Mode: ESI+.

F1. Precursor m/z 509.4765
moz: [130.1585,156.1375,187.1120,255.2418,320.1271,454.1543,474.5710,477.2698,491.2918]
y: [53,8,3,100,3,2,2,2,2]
ion: ["C8H20N+","C9H18NO+",null,"C15H31N2O+",null,null,null,null,null]
ID: Composition C30H61N4O2+; not identified further. RT 10.3 min.

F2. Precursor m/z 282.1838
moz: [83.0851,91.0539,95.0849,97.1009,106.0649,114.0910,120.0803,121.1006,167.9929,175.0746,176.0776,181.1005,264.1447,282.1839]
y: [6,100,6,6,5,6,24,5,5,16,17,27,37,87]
ion: ["C6H11+ loss of C13H13NO","C7H7+ loss of C12H17NO","C7H11+ loss of C12H13NO","C7H13+ loss of C12H11NO","C7H8N+ loss of C12H16O","C6H12NO+ loss of C13H12","C8H10N+ loss of C11H14O","C9H13+ loss of C10H11NO",null,null,null,"C14H13+ loss of C5H11NO",null,"C19H24NO+ (precursor)"]
ID: Ion C19H24NO+, likely [M+H]+ of C19H23NO; structure open. RT 10.3 min.

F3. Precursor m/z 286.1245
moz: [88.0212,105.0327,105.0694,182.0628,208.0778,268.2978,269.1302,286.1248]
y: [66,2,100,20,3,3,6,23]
ion: ["C3H6NS+ loss of C14H14O",null,"C8H9+ loss of C9H11NOS","C9H12NOS+ loss of C8H8",null,null,null,"C17H20NOS+ (precursor)"]
ID: Ion C17H20NOS+, likely [M+H]+ of C17H19NOS; structure open. RT 10.4 min.
Chance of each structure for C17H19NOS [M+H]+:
  CC(c1ccccc1)c1ccc(OC(=S)N(C)C)cc1 (in silico) (10%)
  none of these (90%)

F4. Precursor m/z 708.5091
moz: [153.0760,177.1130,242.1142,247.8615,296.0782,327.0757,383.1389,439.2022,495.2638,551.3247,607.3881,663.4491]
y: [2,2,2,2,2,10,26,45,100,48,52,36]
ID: Not annotated. RT 10.4 min.

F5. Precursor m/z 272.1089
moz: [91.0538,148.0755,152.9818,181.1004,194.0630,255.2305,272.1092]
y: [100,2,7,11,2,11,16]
ion: ["C7H7+ loss of C9H11NOS",null,null,"C14H13+ loss of C2H5NOS",null,null,"C16H18NOS+ (precursor)"]
ID: Composition C16H18NOS+; not identified further. Class: Benzene and substituted derivatives. RT 10.5 min.

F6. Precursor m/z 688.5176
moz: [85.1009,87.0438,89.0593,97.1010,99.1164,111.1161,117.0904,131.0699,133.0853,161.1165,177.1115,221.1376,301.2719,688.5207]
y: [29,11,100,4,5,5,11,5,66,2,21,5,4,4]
ion: ["C6H13+","C4H7O2+","C4H9O2+","C7H13+","C7H15+","C8H15+","C6H13O2+","C6H11O3+","C6H13O3+","C8H17O3+","C8H17O4+","C10H21O5+","C18H37O3+","C34H74NO12+ (precursor)"]
ID: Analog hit: Polidocanol | CCCCCCCCCCCCOCCOCCOCCOCCOCCOCCOCCOCCOCCO | [M+NH4]+ | delta +88.0524 | +C4H8O2. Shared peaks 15, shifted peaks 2. Likely C34H70O12, observed as [M+NH4]+. The formula is firmer than the structure. RT 10.5 min.

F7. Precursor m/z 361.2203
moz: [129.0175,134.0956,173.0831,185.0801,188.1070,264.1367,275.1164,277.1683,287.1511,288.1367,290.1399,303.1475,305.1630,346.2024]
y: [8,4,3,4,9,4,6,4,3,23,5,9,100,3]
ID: No annotation. RT 10.5 min.

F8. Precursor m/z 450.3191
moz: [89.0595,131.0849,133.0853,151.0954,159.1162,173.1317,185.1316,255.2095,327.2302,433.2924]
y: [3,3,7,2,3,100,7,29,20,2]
ion: [null,null,null,null,null,"C13H17+","C14H17+","C19H27+ loss of C7H17NO5",null,null]
ID: Composition C26H44NO5+; not identified further. Class: Prenol lipids. RT 10.7 min.

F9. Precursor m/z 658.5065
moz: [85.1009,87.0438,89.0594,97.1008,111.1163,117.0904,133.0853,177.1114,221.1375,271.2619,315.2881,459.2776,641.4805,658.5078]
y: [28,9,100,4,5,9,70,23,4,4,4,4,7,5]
ion: ["C6H13+","C4H7O2+","C4H9O2+","C7H13+","C8H15+","C6H13O2+","C6H13O3+","C8H17O4+","C10H21O5+","C17H35O2+","C19H39O3+",null,"C33H69O11+ loss of NH3","C33H72NO11+ (precursor)"]
ID: Level 3: related to the [M+NH4]+ ion of Polidocanol, CCCCCCCCCCCCOCCOCCOCCOCCOCCOCCOCCOCCOCCO, with +C3H6O (+58.0419 Da). 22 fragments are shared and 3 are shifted. So [M+NH4]+ of C33H68O11. Treat the relationship as a lead only. RT 10.8 min.

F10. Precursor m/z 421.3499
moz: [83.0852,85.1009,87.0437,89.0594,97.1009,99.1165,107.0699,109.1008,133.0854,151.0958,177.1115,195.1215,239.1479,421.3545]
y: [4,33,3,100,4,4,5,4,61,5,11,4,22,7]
ion: ["C6H11+","C6H13+",null,null,null,null,"C4H11O3+","C8H13+",null,"C6H15O4+",null,null,"C10H23O6+ loss of C13H26","C23H49O6+ (precursor)"]
ID: Ion C23H49O6+, likely [M+H]+ of C23H48O6; structure open. Class: Organooxygen compounds. RT 10.8 min.
Chance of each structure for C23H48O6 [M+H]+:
  2-[2-[2-[2-(2-tridecoxyethoxy)ethoxy]ethoxy]ethoxy]ethanol, CCCCCCCCCCCCCOCCOCCOCCOCCOCCO (46%)
  CC(C)CC(C)CC(C)CC(C)COCCOCCOCCOCCOCCO (4%)
  CC(C)CC(C)CCCC(C)CCOCCOCCOCCOCCOCCO (3%)
  none of these (47%)

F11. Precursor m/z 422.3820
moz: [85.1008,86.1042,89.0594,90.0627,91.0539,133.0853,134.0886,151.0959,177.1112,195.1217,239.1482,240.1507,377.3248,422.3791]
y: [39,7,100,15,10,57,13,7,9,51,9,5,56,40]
ion: ["C6H13+",null,null,null,"C7H7+",null,null,"C6H15O4+",null,"C8H19O5+",null,null,"C21H45O5+ loss of C2H7N","C23H52NO5+ (precursor)"]
ID: Ion C23H52NO5+, likely [M+NH4]+ of C23H48O5; structure open. Class: Organooxygen compounds. RT 10.8 min.
Chance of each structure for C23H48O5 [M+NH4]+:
  2-[2-[2-(2-pentadecoxyethoxy)ethoxy]ethoxy]ethanol, CCCCCCCCCCCCCCCOCCOCCOCCOCCO (45%)
  CCCCCCCCCCCC(C)CCOCCOCCOCCOCCO (in silico) (3%)
  none of these (52%)

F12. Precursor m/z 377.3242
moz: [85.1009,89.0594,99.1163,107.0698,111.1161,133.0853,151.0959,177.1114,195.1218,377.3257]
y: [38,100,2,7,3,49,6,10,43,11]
ion: ["C6H13+",null,null,"C4H11O3+",null,null,"C6H15O4+",null,"C8H19O5+ loss of C13H26","C21H45O5+ (precursor)"]
ID: Composition C21H45O5+; not identified further. RT 10.9 min.

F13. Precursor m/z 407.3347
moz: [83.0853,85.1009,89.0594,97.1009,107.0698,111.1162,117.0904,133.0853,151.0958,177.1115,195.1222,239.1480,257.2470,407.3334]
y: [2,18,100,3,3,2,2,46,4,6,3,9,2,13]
ion: ["C6H11+","C6H13+",null,"C7H13+",null,"C8H15+","C6H13O2+",null,"C6H15O4+",null,"C8H19O5+","C10H23O6+ loss of C12H24",null,"C22H47O6+ (precursor)"]
ID: C22H46O6, [M+H]+: Laureth-5 or an isomer (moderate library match). CCCCCCCCCCCCOCCOCCOCCOCCOCCO Chain isomers are possible. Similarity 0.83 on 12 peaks. RT 10.9 min.

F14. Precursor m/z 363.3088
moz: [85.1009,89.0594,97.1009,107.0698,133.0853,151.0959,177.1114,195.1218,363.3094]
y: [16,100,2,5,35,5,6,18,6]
ion: ["C6H13+",null,null,"C4H11O3+",null,"C6H15O4+",null,"C8H19O5+ loss of C12H24","C20H43O5+ (precursor)"]
ID: Composition C20H43O5+; not identified further. RT 10.9 min.

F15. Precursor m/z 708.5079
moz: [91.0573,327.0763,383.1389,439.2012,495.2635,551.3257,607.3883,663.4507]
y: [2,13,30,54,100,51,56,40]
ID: No confident match or formula. RT 11.0 min.

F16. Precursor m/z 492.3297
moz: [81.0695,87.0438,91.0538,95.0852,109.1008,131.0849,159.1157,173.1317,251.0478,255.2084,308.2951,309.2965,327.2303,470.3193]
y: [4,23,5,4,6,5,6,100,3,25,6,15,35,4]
ion: [null,"C4H7O2+","C7H7+","C7H11+","C8H13+","C10H11+","C12H15+","C13H17+",null,null,null,null,"C22H31O2+ loss of C6H15NO4",null]
ID: Ion C28H46NO6+, likely [M+NH4]+ of C28H42O6; structure open. Class: Prenol lipids. RT 11.0 min.
Chance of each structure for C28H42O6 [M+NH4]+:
  CC(=O)OCCOCCOCCOC(=O)C1(C)CCCC2(C)c3ccc(C(C)C)cc3CCC12 (in silico) (21%)
  none of these (79%)

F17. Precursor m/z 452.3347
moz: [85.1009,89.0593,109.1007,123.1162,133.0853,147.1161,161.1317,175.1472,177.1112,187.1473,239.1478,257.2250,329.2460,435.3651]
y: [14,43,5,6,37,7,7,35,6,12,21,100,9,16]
ion: ["C6H13+",null,"C8H13+","C9H15+",null,"C11H15+","C12H17+","C13H19+",null,"C14H19+",null,"C19H29+ loss of C7H17NO5",null,null]
ID: Ion C26H46NO5+, likely [M+NH4]+ of C26H42O5; structure open. Class: Prenol lipids. RT 11.1 min.
Chance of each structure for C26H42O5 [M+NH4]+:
  CC(C)C1=CC2=C(CC1)C1(C)CCCC(C)(C(=O)OCCOCCOCCO)C1CC2 (39%)
  C=CC1(C)CCC2C(=CCC3C(C)(C(=O)OCCOCCOCCO)CCCC23C)C1 (17%)
  none of these (44%)

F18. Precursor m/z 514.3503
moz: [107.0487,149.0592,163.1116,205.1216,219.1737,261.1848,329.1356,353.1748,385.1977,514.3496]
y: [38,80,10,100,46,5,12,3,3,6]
ion: ["C7H7O+","C9H9O2+","C11H15O+","C13H17O2+","C15H23O+","C17H25O2+","C19H21O5+ loss of C12H27N",null,null,"C31H48NO5+ (precursor)"]
ID: Composition C31H48NO5+; not identified further. RT 11.2 min.

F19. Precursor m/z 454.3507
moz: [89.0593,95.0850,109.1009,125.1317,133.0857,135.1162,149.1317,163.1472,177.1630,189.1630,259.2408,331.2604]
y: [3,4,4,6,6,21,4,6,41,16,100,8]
ion: [null,null,"C8H13+","C9H17+",null,"C10H15+","C11H17+","C12H19+","C13H21+","C14H21+","C19H31+ loss of C7H17NO5",null]
ID: Ion C26H48NO5+, likely [M+NH4]+ of C26H44O5; structure open. RT 11.3 min.
Chance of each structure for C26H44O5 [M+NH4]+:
  CC(C)C1=CC2CCC3C(C)(C(=O)OCCOCCOCCO)CCCC3(C)C2CC1 (in silico) (12%)
  none of these (88%)

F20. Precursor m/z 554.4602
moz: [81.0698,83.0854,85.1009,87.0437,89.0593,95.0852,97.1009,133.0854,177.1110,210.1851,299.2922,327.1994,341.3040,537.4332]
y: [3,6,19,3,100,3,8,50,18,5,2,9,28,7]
ion: [null,"C6H11+","C6H13+",null,null,null,"C7H13+",null,null,"C13H24NO+",null,"C14H31O8+",null,"C29H61O8+ loss of NH3"]
ID: Ion C29H64NO8+, likely [M+NH4]+ of C29H60O8; structure open. RT 11.5 min.
Chance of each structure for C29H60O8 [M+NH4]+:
  CCCCCCCCCCCCCCCOCCOCCOCCOCCOCCOCCOCCO (48%)
  none of these (52%)

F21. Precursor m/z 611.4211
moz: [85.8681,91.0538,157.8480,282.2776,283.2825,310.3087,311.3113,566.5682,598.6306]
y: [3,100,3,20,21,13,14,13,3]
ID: No confident match or formula. RT 11.6 min.

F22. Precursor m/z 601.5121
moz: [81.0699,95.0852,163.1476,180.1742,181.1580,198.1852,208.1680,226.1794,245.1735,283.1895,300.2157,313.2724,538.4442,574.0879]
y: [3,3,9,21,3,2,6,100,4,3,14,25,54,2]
ion: [null,null,"C12H19+","C12H22N+",null,null,"C13H22NO+","C13H24NO2+",null,null,"C16H30NO4+","C19H37O3+","C32H60NO5+ loss of C2H9NO",null]
ID: Composition C34H69N2O6+; not identified further. RT 11.9 min.

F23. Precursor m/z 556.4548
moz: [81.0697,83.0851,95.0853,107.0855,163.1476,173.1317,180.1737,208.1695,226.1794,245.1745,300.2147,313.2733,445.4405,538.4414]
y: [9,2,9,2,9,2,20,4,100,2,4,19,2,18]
ion: ["C6H9+",null,"C7H11+",null,"C12H19+",null,"C12H22N+",null,"C13H24NO2+",null,null,"C19H37O3+",null,null]
ID: Ion C32H62NO6+, likely [M+H]+ of C32H61NO6; structure open. RT 11.9 min.
Chance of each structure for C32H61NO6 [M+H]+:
  CCCCCCCCCCCCCCCC(=O)OC(CO)COC(=O)CCCCCCCCCCCC(N)=O (in silico) (10%)
  none of these (90%)

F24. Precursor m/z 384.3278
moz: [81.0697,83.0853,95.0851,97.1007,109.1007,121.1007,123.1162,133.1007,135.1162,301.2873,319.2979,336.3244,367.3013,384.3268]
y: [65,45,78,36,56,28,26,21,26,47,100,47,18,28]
ion: ["C6H9+","C6H11+","C7H11+","C7H13+","C8H13+","C9H13+","C9H15+","C10H13+","C10H15+","C22H37+ loss of CH9NOS","C22H39O+ loss of CH7NS","C22H42NO+ loss of CH4S","C23H43OS+ loss of NH3","C23H46NOS+ (precursor)"]
ID: Ion C23H46NOS+, likely [M+H]+ of C23H45NOS; structure open. RT 11.9 min.

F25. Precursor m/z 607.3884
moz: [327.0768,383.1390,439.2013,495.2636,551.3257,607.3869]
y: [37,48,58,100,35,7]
ion: ["C18H16O4P+","C22H24O4P+","C26H32O4P+ loss of C12H24","C30H40O4P+ loss of C8H16","C34H48O4P+ loss of C4H8","C38H56O4P+ (precursor)"]
ID: Ion C38H56O4P+, likely [M+H]+ of C38H55O4P; structure open. RT 12.1 min.
Chance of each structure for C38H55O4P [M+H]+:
  CC(C)(C)c1ccc(OP(=O)(Oc2ccc(C(C)(C)C)cc2C(C)(C)C)Oc2ccc(C(C)(C)C)cc2C(C)(C)C)cc1 (in silico) (15%)
  (2-tert-butylphenyl) bis(2,4-ditert-butylphenyl) phosphate, CC(C)(C)c1ccc(OP(=O)(Oc2ccccc2C(C)(C)C)Oc2ccc(C(C)(C)C)cc2C(C)(C)C)c(C(C)(C)C)c1 (14%)
  none of these (71%)

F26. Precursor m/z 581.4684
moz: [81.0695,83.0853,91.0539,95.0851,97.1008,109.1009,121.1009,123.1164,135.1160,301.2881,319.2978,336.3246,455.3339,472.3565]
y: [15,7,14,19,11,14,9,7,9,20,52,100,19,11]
ion: ["C6H9+","C6H11+","C7H7+","C7H11+","C7H13+","C8H13+","C9H13+","C9H15+","C10H15+","C22H37+","C22H39O+","C22H42NO+",null,null]
ID: Level 4: C34H65N2O3S+. RT 12.2 min.

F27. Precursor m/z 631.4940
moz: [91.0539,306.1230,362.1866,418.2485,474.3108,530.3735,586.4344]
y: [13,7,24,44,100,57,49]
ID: No confident match or formula. RT 12.9 min.

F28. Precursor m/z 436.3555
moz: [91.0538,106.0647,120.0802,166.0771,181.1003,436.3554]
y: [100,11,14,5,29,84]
ion: ["C7H7+","C7H8N+","C8H10N+",null,"C14H13+","C30H46NO+ (precursor)"]
ID: Composition C30H46NO+; not identified further. RT 12.9 min.

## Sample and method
Source given for the study: environmental samples
Acquired on: Q Exactive
Sample: setting: Amazon rain-forest soil; method: C18 reverse phase, positive mode, Q Exactive; material: soil dissolved organic matter; extract: solid phase extraction (PPL), methanol
Project: Soil DOM
